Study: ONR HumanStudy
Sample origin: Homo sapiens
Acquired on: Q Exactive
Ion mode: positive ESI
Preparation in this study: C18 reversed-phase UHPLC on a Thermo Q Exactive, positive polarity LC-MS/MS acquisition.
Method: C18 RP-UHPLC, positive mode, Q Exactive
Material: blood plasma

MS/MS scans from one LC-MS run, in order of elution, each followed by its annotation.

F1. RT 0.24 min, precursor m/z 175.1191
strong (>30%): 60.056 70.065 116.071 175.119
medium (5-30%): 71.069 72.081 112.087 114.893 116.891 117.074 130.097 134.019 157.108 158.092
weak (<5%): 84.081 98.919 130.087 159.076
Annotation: Neutral formula C6H14N4O2 ([M+H]+); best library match Arginine, SMILES N=C(N)NCCCC(N)C(=O)O. Regioisomers cannot be ruled out by MS2.
Peaks:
- 70.065 C4H8N+
- 72.081 C4H10N+
- 112.087 C5H10N3+ (loss of CH5NO2)
- 116.071 C5H10NO2+ (*CCCC(N)C(=O)O)
- 130.097 C5H12N3O+ (loss of CH3NO)
- 157.108 C6H13N4O+ (loss of H2O)
- 158.092 C6H12N3O2+ (loss of NH3)
- 175.119 C6H15N4O2+ precursor

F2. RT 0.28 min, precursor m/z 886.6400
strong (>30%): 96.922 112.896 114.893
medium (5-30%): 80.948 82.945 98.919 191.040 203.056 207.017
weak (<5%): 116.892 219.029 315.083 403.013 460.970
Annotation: Unassigned.

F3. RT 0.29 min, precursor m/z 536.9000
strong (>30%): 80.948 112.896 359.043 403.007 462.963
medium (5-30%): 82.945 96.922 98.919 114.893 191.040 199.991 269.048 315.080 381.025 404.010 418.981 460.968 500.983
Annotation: No confident match or formula.
